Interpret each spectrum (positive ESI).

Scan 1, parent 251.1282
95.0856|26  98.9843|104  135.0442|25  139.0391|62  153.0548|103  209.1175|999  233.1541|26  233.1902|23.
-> The ion is C14H19O4+. Confidence 1.00. RT 9.3 min.
Peak assignments: 209.1175: C12H17O3+ (loss of C2H2O); 153.0548: C8H9O3+ (loss of C6H10O); 139.0391: C7H7O3+ (loss of C7H12O)
Possible structures (probability): CCCCCc1oc(CCC(=O)O)c(C(=O)O)c1C as [M+H-H2O]+: 0.12; (7-methoxy-2,2-dimethyl-3,4-dihydrochromen-6-yl) acetate, COc1cc2c(cc1OC(C)=O)CCC(C)(C)O2 as [M+H]+: 0.10; other: 0.78

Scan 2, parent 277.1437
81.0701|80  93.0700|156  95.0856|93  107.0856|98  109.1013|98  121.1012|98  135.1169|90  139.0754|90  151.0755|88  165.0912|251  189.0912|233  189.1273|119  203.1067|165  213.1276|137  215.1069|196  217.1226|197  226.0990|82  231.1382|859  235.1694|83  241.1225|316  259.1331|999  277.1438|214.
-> Ion C16H21O4+, likely [M+H]+ of C16H20O4; structure open. Confidence 0.82. RT 9.1 min.
Peak assignments: 277.1438: precursor; 259.1331: C16H19O3+ (loss of H2O); 241.1225: C16H17O2+ (loss of 2 H2O); 231.1382: C15H19O2+ (loss of CH2O2); 217.1226: C14H17O2+ (loss of C2H4O2); 215.1069: C14H15O2+ (loss of C2H6O2); 213.1276: C15H17O+ (loss of CH2O2 + H2O); 203.1067: C13H15O2+ (loss of C3H6O2); 189.1273: C13H17O+ (loss of C3H4O3); 189.0912: C12H13O2+ (loss of C4H8O2); 165.0912: C10H13O2+ (loss of C6H8O2); 151.0755: C9H11O2+ (loss of C7H10O2); 139.0754: C8H11O2+ (loss of C8H10O2); 135.1169: C10H15+ (loss of C6H6O4); 121.1012: C9H13+ (loss of C7H8O4); 109.1013: C8H13+ (loss of C8H8O4); 107.0856: C8H11+ (loss of C8H10O4); 95.0856: C7H11+ (loss of C9H10O4); 93.0700: C7H9+ (loss of C9H12O4); 81.0701: C6H9+ (loss of C10H12O4)
Possible structures (probability): CC1=C(C)C(=O)C(CCC2(C)CCC(=O)O2)=C(C)C1=O as [M+H]+: 0.21; CC(=CCC1=C(C)C(=O)C(C)=C(C)C1=O)CCC(=O)O as [M+H]+: 0.16; Tocopheronic acid, CC1=C(C)C(=O)C(CCC(C)(O)CCC(=O)O)=C(C)C1=O as [M+H-H2O]+: 0.07; other: 0.56

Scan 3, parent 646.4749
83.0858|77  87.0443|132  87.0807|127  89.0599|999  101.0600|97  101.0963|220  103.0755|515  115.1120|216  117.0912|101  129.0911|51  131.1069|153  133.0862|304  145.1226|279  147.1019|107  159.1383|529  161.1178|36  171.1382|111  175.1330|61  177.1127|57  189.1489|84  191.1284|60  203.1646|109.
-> Ion C31H68NO12+, likely [M+NH4]+ of C31H64O12; structure open. Confidence 0.97. RT 9.2 min.
Peak assignments: 203.1646: C11H23O3+; 191.1284: C9H19O4+; 189.1489: C10H21O3+; 177.1127: C8H17O4+; 175.1330: C9H19O3+; 171.1382: C10H19O2+; 159.1383: C9H19O2+; 147.1019: C7H15O3+; 145.1226: C8H17O2+; 131.1069: C7H15O2+; 129.0911: C7H13O2+; 117.0912: C6H13O2+; 115.1120: C7H15O+; 103.0755: C5H11O2+; 101.0963: C6H13O+; 101.0600: C5H9O2+; 89.0599: C4H9O2+; 87.0807: C5H11O+; 87.0443: C4H7O2+; 83.0858: C6H11+

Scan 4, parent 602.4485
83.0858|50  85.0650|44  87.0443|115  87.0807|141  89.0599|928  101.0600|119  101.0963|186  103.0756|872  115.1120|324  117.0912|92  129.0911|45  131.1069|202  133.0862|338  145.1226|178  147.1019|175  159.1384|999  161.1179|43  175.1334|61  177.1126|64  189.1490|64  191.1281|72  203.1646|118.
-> Ion C29H64NO11+, likely [M+NH4]+ of C29H60O11; structure open. Class: Organooxygen compounds. Confidence 0.93. RT 9.3 min.
Peak assignments: 203.1646: C11H23O3+; 191.1281: C9H19O4+; 189.1490: C10H21O3+; 177.1126: C8H17O4+; 175.1334: C9H19O3+; 161.1179: C8H17O3+; 159.1384: C9H19O2+; 147.1019: C7H15O3+; 145.1226: C8H17O2+; 131.1069: C7H15O2+; 129.0911: C7H13O2+; 117.0912: C6H13O2+; 115.1120: C7H15O+; 103.0756: C5H11O2+; 101.0963: C6H13O+; 101.0600: C5H9O2+; 89.0599: C4H9O2+; 87.0807: C5H11O+; 87.0443: C4H7O2+; 85.0650: C5H9O+; 83.0858: C6H11+

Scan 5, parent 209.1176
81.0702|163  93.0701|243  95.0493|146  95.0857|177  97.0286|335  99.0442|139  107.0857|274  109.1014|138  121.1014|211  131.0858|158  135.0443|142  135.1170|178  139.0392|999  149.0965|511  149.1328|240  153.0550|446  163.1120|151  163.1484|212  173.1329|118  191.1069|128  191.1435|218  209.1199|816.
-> Unassigned. RT 9.3 min.

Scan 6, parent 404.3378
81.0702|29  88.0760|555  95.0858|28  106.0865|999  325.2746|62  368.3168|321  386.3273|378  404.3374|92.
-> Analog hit: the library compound | CC(CCC(=O)N(CCO)CCO)C1CCC2C3CCC4CC(O)CCC4(C)C3CC(O)C12C | [M+H]+ | delta -76.0313 | -C6H4. So [M+H]+ of C22H45NO5. The formula is firmer than the structure. RT 9.1 min.
Peak assignments: 404.3374: precursor; 386.3273: C22H44NO4+ (loss of H2O); 368.3168: C22H42NO3+ (loss of 2 H2O); 106.0865: C4H12NO2+; 95.0858: C7H11+; 88.0760: C4H10NO+; 81.0702: C6H9+

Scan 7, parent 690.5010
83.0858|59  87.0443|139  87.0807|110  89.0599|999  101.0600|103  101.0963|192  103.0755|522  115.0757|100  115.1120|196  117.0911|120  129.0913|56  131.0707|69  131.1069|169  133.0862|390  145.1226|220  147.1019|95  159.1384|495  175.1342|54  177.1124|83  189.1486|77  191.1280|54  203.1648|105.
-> Ion C33H72NO13+, likely [M+NH4]+ of C33H68O13; structure open. Class: Organooxygen compounds. Confidence 0.93. RT 9.2 min.
Peak assignments: 203.1648: C11H23O3+; 191.1280: C9H19O4+; 189.1486: C10H21O3+; 177.1124: C8H17O4+; 159.1384: C9H19O2+; 147.1019: C7H15O3+; 145.1226: C8H17O2+; 131.1069: C7H15O2+; 131.0707: C6H11O3+; 129.0913: C7H13O2+; 117.0911: C6H13O2+; 115.1120: C7H15O+; 115.0757: C6H11O2+; 103.0755: C5H11O2+; 101.0963: C6H13O+; 101.0600: C5H9O2+; 89.0599: C4H9O2+; 87.0807: C5H11O+; 87.0443: C4H7O2+; 83.0858: C6H11+

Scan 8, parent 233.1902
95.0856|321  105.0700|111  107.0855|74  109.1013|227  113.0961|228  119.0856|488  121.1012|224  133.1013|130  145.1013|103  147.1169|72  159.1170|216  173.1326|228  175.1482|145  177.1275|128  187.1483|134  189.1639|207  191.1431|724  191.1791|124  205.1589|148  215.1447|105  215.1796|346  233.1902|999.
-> The ion is C16H25O+. Confidence 1.00. RT 9.1 min.
Peak assignments: 233.1902: precursor; 215.1796: C16H23+ (loss of H2O); 205.1589: C14H21O+ (loss of C2H4); 191.1791: C14H23+ (loss of C2H2O); 191.1431: C13H19O+ (loss of C3H6); 189.1639: C14H21+ (loss of C2H4O); 187.1483: C14H19+ (loss of C2H6O); 177.1275: C12H17O+ (loss of C4H8); 175.1482: C13H19+ (loss of C3H6O); 173.1326: C13H17+ (loss of C3H8O); 159.1170: C12H15+ (loss of C4H10O); 147.1169: C11H15+ (loss of C5H10O); 145.1013: C11H13+ (loss of C5H12O); 121.1012: C9H13+ (loss of C7H12O); 119.0856: C9H11+ (loss of C7H14O); 113.0961: C7H13O+ (loss of C9H12); 109.1013: C8H13+ (loss of C8H12O); 107.0855: C8H11+ (loss of C8H14O); 105.0700: C8H9+ (loss of C8H16O); 95.0856: C7H11+ (loss of C9H14O)

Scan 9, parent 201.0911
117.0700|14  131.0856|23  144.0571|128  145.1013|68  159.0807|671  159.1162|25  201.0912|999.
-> The ion is C13H13O2+. Class: Naphthalenes. Confidence 1.00. RT 9.1 min.
Peak assignments: 201.0912: precursor; 159.0807: C11H11O+ (loss of C2H2O); 145.1013: C11H13+ (loss of C2O2); 144.0571: C10H8O+•

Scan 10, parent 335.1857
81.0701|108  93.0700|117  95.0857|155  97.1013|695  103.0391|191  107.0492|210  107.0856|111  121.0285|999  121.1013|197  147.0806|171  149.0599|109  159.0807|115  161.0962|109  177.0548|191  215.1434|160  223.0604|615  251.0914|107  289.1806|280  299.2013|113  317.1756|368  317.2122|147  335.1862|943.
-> The ion is C19H27O5+. Confidence 0.97. RT 9.0 min.
Peak assignments: 335.1862: precursor; 317.1756: C19H25O4+ (loss of H2O); 289.1806: C18H25O3+ (loss of CH2O2); 251.0914: C13H15O5+ (loss of C6H12); 223.0604: C11H11O5+ (loss of C8H16); 215.1434: C15H19O+ (loss of C4H8O4); 177.0548: C10H9O3+ (loss of C9H18O2); 161.0962: C11H13O+ (loss of C8H14O4); 159.0807: C11H11O+ (loss of C8H16O4); 149.0599: C9H9O2+ (loss of C10H18O3); 147.0806: C10H11O+ (loss of C9H16O4); 121.1013: C9H13+; 121.0285: C7H5O2+; 107.0856: C8H11+; 107.0492: C7H7O+; 103.0391: C4H7O3+; 97.1013: C7H13+; 95.0857: C7H11+; 93.0700: C7H9+; 81.0701: C6H9+

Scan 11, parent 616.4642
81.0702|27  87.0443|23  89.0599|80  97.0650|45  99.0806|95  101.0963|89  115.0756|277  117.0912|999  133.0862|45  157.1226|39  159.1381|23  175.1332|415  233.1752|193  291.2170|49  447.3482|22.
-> [M+NH4]+ of C30H62O11: PPG (10), CC(O)COC(C)COC(C)COC(C)COC(C)COC(C)COC(C)COC(C)COC(C)COC(C)CO, or an isomer much like it. Class: Organooxygen compounds. Confidence 0.95. RT 9.2 min.
Peak assignments: 291.2170: C15H31O5+; 233.1752: C12H25O4+; 175.1332: C9H19O3+; 117.0912: C6H13O2+; 115.0756: C6H11O2+; 101.0963: C6H13O+; 99.0806: C6H11O+; 97.0650: C6H9O+; 89.0599: C4H9O2+
Possible structures for C30H62O11 [M+NH4]+ (probability): PPG (10), CC(O)COC(C)COC(C)COC(C)COC(C)COC(C)COC(C)COC(C)COC(C)COC(C)CO: 0.48; CC(O)COC(C)COC(C)COC(C)COC(C)COCC(C)OCC(C)OCC(C)OCC(C)OCC(C)O: 0.10; other: 0.42

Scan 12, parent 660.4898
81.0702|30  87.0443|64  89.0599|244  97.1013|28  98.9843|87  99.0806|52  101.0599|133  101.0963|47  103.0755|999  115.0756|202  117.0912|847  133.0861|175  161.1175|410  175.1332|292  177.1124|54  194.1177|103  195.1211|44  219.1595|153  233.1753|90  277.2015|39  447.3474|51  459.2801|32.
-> Ion C32H70NO12+, likely [M+NH4]+ of C32H66O12; structure open. Confidence 0.97. RT 9.0 min.
Peak assignments: 233.1753: C12H25O4+; 219.1595: C11H23O4+; 194.1177: C11H16NO2+; 177.1124: C8H17O4+; 175.1332: C9H19O3+; 161.1175: C8H17O3+; 117.0912: C6H13O2+; 115.0756: C6H11O2+; 103.0755: C5H11O2+; 101.0963: C6H13O+; 101.0599: C5H9O2+; 99.0806: C6H11O+; 89.0599: C4H9O2+; 87.0443: C4H7O2+
Possible structures for C32H66O12 [M+NH4]+ (probability): CC(O)COC(C)COC(C)COC(C)COC(C)COC(C)COC(C)COC(C)COC(C)COC(C)COCCO (in silico): 0.08; CC(CO)OCC(C)OCC(C)OCC(C)OCC(C)OCC(C)OCC(C)OCC(C)OCC(C)OCC(C)OCCO (in silico): 0.06; CCOCC(O)COC(C)COC(C)COC(C)COC(C)COC(C)COC(C)COC(C)COC(C)COC(C)CO: 0.04; other: 0.82

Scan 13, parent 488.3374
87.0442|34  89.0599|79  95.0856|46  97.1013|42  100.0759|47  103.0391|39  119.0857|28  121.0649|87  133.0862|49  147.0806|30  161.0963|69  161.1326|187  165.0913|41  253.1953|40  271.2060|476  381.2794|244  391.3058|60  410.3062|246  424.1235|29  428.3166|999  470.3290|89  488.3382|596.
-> The ion is C29H46NO5+. Class: Steroids and steroid derivatives. Confidence 1.00. RT 9.0 min.
Peak assignments: 488.3382: precursor; 428.3166: C27H42NO3+ (loss of C2H4O2); 410.3062: C27H40NO2+ (loss of C2H6O3); 381.2794: C26H37O2+ (loss of C3H9NO3); 271.2060: C19H27O+; 165.0913: C10H13O2+; 161.1326: C12H17+; 161.0963: C11H13O+; 121.0649: C8H9O+; 100.0759: C5H10NO+; 97.1013: C7H13+; 95.0856: C7H11+

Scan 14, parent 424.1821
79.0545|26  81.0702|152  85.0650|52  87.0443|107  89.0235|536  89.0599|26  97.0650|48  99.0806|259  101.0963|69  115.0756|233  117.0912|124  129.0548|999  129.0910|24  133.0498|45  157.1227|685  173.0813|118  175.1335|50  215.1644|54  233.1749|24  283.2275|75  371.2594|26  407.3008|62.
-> Ion C17H30NO11+, likely [M+NH4]+ of C17H26O11; structure open. Class: Carboxylic acids and derivatives. Confidence 0.79. RT 9.2 min.
Peak assignments: 215.1644: C12H23O3+; 175.1335: C9H19O3+; 173.0813: C8H13O4+; 157.1227: C9H17O2+; 133.0498: C5H9O4+; 129.0548: C6H9O3+; 117.0912: C6H13O2+; 115.0756: C6H11O2+; 101.0963: C6H13O+; 99.0806: C6H11O+; 97.0650: C6H9O+; 89.0235: C3H5O3+; 87.0443: C4H7O2+; 85.0650: C5H9O+; 81.0702: C6H9+
Possible structures for C17H26O11 [M+NH4]+ (probability): C=CCOC(=O)OCCOCCOC(=O)OCCOCCOC(=O)OCC=C (in silico): 0.14; other: 0.86

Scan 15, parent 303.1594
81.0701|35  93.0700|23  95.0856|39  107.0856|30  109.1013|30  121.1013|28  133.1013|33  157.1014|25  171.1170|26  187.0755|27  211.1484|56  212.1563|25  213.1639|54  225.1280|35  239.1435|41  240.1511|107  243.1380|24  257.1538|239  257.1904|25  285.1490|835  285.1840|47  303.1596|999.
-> The ion is C18H23O4+. Confidence 0.99. RT 9.0 min.
Peak assignments: 303.1596: precursor; 285.1490: C18H21O3+ (loss of H2O); 257.1538: C17H21O2+ (loss of CH2O2); 240.1511: C17H20O+•; 239.1435: C17H19O+ (loss of CH2O2 + H2O); 225.1280: C16H17O+ (loss of C2H6O3); 213.1639: C16H21+ (loss of C2H2O4); 211.1484: C16H19+ (loss of C2H4O4); 95.0856: C7H11+; 81.0701: C6H9+

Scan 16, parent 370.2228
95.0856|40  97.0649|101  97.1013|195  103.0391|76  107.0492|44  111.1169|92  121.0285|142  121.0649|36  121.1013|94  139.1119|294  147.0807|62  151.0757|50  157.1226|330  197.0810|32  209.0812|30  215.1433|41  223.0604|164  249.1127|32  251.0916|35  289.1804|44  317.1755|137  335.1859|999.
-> Ion C19H32NO6+, likely [M+NH4]+ of C19H28O6; structure open. Confidence 0.97. RT 9.0 min.
Peak assignments: 335.1859: C19H27O5+ (loss of H2O + NH3); 317.1755: C19H25O4+ (loss of 2 H2O + NH3); 289.1804: C18H25O3+ (loss of CH7NO3); 157.1226: C9H17O2+; 151.0757: C9H11O2+; 147.0807: C10H11O+; 139.1119: C9H15O+; 121.1013: C9H13+; 121.0285: C7H5O2+; 111.1169: C8H15+; 107.0492: C7H7O+; 103.0391: C4H7O3+; 97.1013: C7H13+; 97.0649: C6H9O+

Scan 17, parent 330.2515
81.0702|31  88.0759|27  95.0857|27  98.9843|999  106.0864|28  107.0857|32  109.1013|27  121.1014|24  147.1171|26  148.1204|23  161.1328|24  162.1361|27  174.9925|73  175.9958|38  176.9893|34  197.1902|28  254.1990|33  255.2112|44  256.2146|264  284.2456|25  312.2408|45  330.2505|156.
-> Not annotated. RT 9.3 min.

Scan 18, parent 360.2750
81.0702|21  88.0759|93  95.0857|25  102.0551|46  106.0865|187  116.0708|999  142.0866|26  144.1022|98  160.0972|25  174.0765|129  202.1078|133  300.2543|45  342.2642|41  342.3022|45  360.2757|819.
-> The ion is C19H38NO5+. Class: Carboxylic acids and derivatives. Confidence 1.00. RT 9.1 min.
Peak assignments: 360.2757: precursor; 342.2642: C19H36NO4+ (loss of H2O); 300.2543: C17H34NO3+ (loss of C2H4O2); 202.1078: C9H16NO4+ (loss of C10H22O); 174.0765: C7H12NO4+ (loss of C12H26O); 144.1022: C7H14NO2+; 116.0708: C5H10NO2+; 106.0865: C4H12NO2+; 102.0551: C4H8NO2+; 88.0759: C4H10NO+
Possible structures for C19H37NO5 [M+H]+ (probability): 3-[2-carboxyethyl(3-decoxypropyl)amino]propanoic acid, CCCCCCCCCCOCCCN(CCC(=O)O)CCC(=O)O: 0.30; CC(C)CCCCCCCOCCCN(CCC(=O)O)CCC(=O)O: 0.15; other: 0.55

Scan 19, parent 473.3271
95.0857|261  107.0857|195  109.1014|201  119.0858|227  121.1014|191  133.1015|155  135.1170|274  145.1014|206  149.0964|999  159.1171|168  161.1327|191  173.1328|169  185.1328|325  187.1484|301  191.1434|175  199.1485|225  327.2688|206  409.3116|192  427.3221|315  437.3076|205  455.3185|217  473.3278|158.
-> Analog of Platanic acid (CC(=O)C1CCC2(C(=O)O)CCC3(C)C(CCC4C5(C)CCC(O)C(C)(C)C5CCC43C)C12); mass difference +13.9793, +O -H2. That gives C29H44O5 ([M+H]+). Reads as CH2 oxidized to a carbonyl. Treat the relationship as a lead only. RT 9.2 min.
Peak assignments: 473.3278: precursor; 427.3221: C28H43O3+ (loss of CH2O2); 409.3116: C28H41O2+ (loss of CH2O2 + H2O); 191.1434: C13H19O+; 187.1484: C14H19+; 185.1328: C14H17+; 173.1328: C13H17+; 161.1327: C12H17+; 159.1171: C12H15+; 149.0964: C10H13O+; 145.1014: C11H13+; 135.1170: C10H15+; 121.1014: C9H13+; 119.0858: C9H11+; 109.1014: C8H13+; 107.0857: C8H11+; 95.0857: C7H11+

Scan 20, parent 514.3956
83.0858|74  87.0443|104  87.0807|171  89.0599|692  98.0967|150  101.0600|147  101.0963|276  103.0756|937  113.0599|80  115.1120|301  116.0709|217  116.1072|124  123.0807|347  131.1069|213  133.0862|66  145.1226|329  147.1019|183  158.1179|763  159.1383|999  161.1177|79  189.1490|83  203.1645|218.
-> The ion is C25H56NO9+. Class: Organooxygen compounds. Confidence 0.95. RT 9.4 min.
Peak assignments: 203.1645: C11H23O3+; 189.1490: C10H21O3+; 161.1177: C8H17O3+; 159.1383: C9H19O2+; 158.1179: C8H16NO2+; 147.1019: C7H15O3+; 145.1226: C8H17O2+; 131.1069: C7H15O2+; 123.0807: C8H11O+; 115.1120: C7H15O+; 113.0599: C6H9O2+; 103.0756: C5H11O2+; 101.0963: C6H13O+; 101.0600: C5H9O2+; 89.0599: C4H9O2+; 87.0807: C5H11O+; 87.0443: C4H7O2+; 83.0858: C6H11+

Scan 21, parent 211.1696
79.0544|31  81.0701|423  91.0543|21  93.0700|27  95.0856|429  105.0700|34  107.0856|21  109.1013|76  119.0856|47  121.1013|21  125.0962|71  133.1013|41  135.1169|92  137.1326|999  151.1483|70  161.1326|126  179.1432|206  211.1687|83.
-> The ion is C13H23O2+. Confidence 0.99. RT 9.3 min.
Peak assignments: 211.1687: precursor; 179.1432: C12H19O+ (loss of CH4O); 161.1326: C12H17+ (loss of CH6O2); 151.1483: C11H19+ (loss of C2H4O2); 137.1326: C10H17+ (loss of C3H6O2); 135.1169: C10H15+ (loss of C3H8O2); 125.0962: C8H13O+ (loss of C5H10O); 109.1013: C8H13+ (loss of C5H10O2); 95.0856: C7H11+ (loss of C6H12O2); 81.0701: C6H9+ (loss of C7H14O2)

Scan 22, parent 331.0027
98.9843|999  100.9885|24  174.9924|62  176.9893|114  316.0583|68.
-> No confident match or formula. RT 9.3 min.

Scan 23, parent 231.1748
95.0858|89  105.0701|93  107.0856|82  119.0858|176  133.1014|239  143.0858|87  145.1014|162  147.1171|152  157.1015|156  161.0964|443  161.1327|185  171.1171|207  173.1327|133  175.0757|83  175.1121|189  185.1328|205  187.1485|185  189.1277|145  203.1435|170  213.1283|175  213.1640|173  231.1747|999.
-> The ion is C16H23O+. Confidence 1.00. RT 9.2 min.
Peak assignments: 231.1747: precursor; 213.1640: C16H21+ (loss of H2O); 203.1435: C14H19O+ (loss of C2H4); 189.1277: C13H17O+ (loss of C3H6); 187.1485: C14H19+ (loss of C2H4O); 185.1328: C14H17+ (loss of C2H6O); 175.1121: C12H15O+ (loss of C4H8); 173.1327: C13H17+ (loss of C3H6O); 171.1171: C13H15+ (loss of C3H8O); 161.1327: C12H17+ (loss of C4H6O); 161.0964: C11H13O+ (loss of C5H10); 157.1015: C12H13+ (loss of C4H10O); 147.1171: C11H15+ (loss of C5H8O); 145.1014: C11H13+ (loss of C5H10O); 143.0858: C11H11+ (loss of C5H12O); 119.0858: C9H11+ (loss of C7H12O); 107.0856: C8H11+ (loss of C8H12O); 105.0701: C8H9+ (loss of C8H14O); 95.0858: C7H11+ (loss of C9H12O)

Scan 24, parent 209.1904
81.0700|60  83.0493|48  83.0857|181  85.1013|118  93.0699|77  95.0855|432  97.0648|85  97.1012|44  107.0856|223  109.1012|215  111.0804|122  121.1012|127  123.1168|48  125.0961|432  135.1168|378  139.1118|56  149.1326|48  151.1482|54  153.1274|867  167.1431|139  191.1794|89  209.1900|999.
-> The ion is C14H25O+. Confidence 1.00. RT 9.4 min.
Peak assignments: 209.1900: precursor; 191.1794: C14H23+ (loss of H2O); 167.1431: C11H19O+ (loss of C3H6); 153.1274: C10H17O+ (loss of C4H8); 151.1482: C11H19+ (loss of C3H6O); 149.1326: C11H17+ (loss of C3H8O); 139.1118: C9H15O+ (loss of C5H10); 135.1168: C10H15+ (loss of C4H10O); 125.0961: C8H13O+ (loss of C6H12); 123.1168: C9H15+ (loss of C5H10O); 121.1012: C9H13+ (loss of C5H12O); 111.0804: C7H11O+ (loss of C7H14); 109.1012: C8H13+ (loss of C6H12O); 107.0856: C8H11+ (loss of C6H14O); 97.1012: C7H13+ (loss of C7H12O); 97.0648: C6H9O+ (loss of C8H16); 95.0855: C7H11+ (loss of C7H14O); 93.0699: C7H9+ (loss of C7H16O); 85.1013: C6H13+ (loss of C8H12O); 83.0857: C6H11+ (loss of C8H14O); 83.0493: C5H7O+ (loss of C9H18); 81.0700: C6H9+ (loss of C8H16O)

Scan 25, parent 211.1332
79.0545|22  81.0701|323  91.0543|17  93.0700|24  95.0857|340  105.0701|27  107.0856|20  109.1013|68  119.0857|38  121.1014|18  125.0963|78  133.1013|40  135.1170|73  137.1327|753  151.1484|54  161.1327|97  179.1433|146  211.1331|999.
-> Ion C12H19O3+, likely [M+H]+ of C12H18O3; structure open. Confidence 0.95. RT 9.3 min.
Peak assignments: 211.1331: precursor; 137.1327: C10H17+ (loss of C2H2O3); 135.1170: C10H15+ (loss of C2H4O3); 125.0963: C8H13O+ (loss of C4H6O2); 119.0857: C9H11+ (loss of C3H8O3); 109.1013: C8H13+ (loss of C4H6O3); 95.0857: C7H11+ (loss of C5H8O3); 81.0701: C6H9+ (loss of C6H10O3)

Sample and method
Source given for the study: environmental samples
Mass spectrometer: Q Exactive
Preparation in this study: Water and aerosol filter extracts cleaned up by PPL solid-phase extraction, analysed by non-targeted LC-MS/MS on a Q Exactive.
Study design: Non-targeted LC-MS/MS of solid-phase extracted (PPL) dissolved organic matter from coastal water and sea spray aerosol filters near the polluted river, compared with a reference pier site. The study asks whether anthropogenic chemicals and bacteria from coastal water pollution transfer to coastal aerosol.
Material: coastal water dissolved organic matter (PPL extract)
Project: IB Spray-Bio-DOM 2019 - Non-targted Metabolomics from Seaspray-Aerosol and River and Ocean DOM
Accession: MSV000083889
